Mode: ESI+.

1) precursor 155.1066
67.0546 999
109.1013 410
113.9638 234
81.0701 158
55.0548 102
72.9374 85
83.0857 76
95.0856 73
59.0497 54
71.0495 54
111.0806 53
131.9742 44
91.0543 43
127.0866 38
Ion formula C9H15O2+; adduct and structure open. Estimated probability 1.00. Elutes at 661 s.
Assigned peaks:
  m/z 111.0806 C7H11O+ (loss of C2H4O)
  m/z 109.1013 C8H13+ (loss of CH2O2)
  m/z 95.0856 C7H11+ (loss of C2H4O2)
  m/z 91.0543 C7H7+ (loss of C2H8O2)
  m/z 83.0857 C6H11+ (loss of C3H4O2)
  m/z 81.0701 C6H9+ (loss of C3H6O2)
  m/z 71.0495 C4H7O+ (loss of C5H8O)
  m/z 67.0546 C5H7+ (loss of C4H8O2)
  m/z 59.0497 C3H7O+ (loss of C6H8O)
  m/z 55.0548 C4H7+

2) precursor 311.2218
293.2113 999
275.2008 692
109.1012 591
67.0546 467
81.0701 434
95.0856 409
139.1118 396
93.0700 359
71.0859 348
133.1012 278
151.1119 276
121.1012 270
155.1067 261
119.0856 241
Ion formula C18H31O4+; adduct and structure open. Estimated probability 1.00. Elutes at 662 s.
Assigned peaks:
  m/z 293.2113 C18H29O3+ (loss of H2O)
  m/z 275.2008 C18H27O2+ (loss of 2 H2O)
  m/z 155.1067 C9H15O2+
  m/z 151.1119 C10H15O+
  m/z 139.1118 C9H15O+
  m/z 133.1012 C10H13+
  m/z 121.1012 C9H13+
  m/z 119.0856 C9H11+
  m/z 109.1012 C8H13+
  m/z 95.0856 C7H11+
  m/z 93.0700 C7H9+
  m/z 81.0701 C6H9+
  m/z 71.0859 C5H11+
  m/z 67.0546 C5H7+

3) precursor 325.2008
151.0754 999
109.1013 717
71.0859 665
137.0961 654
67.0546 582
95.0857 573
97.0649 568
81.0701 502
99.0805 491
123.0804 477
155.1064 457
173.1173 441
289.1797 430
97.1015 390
Ion formula C18H29O5+; adduct and structure open. Estimated probability 0.97. Elutes at 662 s.
Assigned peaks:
  m/z 289.1797 C18H25O3+ (loss of 2 H2O)
  m/z 173.1173 C9H17O3+
  m/z 155.1064 C9H15O2+
  m/z 151.0754 C9H11O2+
  m/z 137.0961 C9H13O+
  m/z 123.0804 C8H11O+
  m/z 109.1013 C8H13+
  m/z 99.0805 C6H11O+
  m/z 97.1015 C7H13+
  m/z 97.0649 C6H9O+
  m/z 95.0857 C7H11+
  m/z 81.0701 C6H9+
  m/z 71.0859 C5H11+
  m/z 67.0546 C5H7+

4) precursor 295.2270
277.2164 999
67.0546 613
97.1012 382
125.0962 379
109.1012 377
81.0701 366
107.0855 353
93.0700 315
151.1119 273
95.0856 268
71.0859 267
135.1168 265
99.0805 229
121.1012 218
Ion formula C18H31O3+; adduct and structure open. Estimated probability 1.00. Elutes at 663 s.
Assigned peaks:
  m/z 277.2164 C18H29O2+ (loss of H2O)
  m/z 151.1119 C10H15O+
  m/z 135.1168 C10H15+
  m/z 125.0962 C8H13O+
  m/z 121.1012 C9H13+
  m/z 109.1012 C8H13+
  m/z 107.0855 C8H11+
  m/z 99.0805 C6H11O+
  m/z 97.1012 C7H13+
  m/z 95.0856 C7H11+
  m/z 93.0700 C7H9+
  m/z 81.0701 C6H9+
  m/z 71.0859 C5H11+
  m/z 67.0546 C5H7+

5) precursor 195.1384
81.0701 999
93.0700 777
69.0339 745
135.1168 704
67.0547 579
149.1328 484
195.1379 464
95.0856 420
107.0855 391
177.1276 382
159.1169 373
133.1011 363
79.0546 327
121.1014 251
Ion formula C12H19O2+; adduct and structure open. Estimated probability 1.00. Elutes at 663 s.
Assigned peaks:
  m/z 195.1379 C12H19O2+ precursor
  m/z 177.1276 C12H17O+ (loss of H2O)
  m/z 159.1169 C12H15+ (loss of 2 H2O)
  m/z 149.1328 C11H17+ (loss of CH2O2)
  m/z 135.1168 C10H15+ (loss of C2H4O2)
  m/z 133.1011 C10H13+ (loss of C2H6O2)
  m/z 121.1014 C9H13+ (loss of C3H6O2)
  m/z 107.0855 C8H11+ (loss of C4H8O2)
  m/z 95.0856 C7H11+
  m/z 93.0700 C7H9+
  m/z 81.0701 C6H9+
  m/z 79.0546 C6H7+
  m/z 69.0339 C4H5O+
  m/z 67.0547 C5H7+

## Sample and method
Source given for the study: 818|Bacteroides thetaiotaomicron
Instrument: Q Exactive
Treatment: Tomato extract
Extract: C18 SPE, methanol-water (1:1)
Method: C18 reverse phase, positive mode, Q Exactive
Medium: PSB
Time: 0 h
Title: Bacteroides thetaiotaomicron and burger ingredients
MassIVE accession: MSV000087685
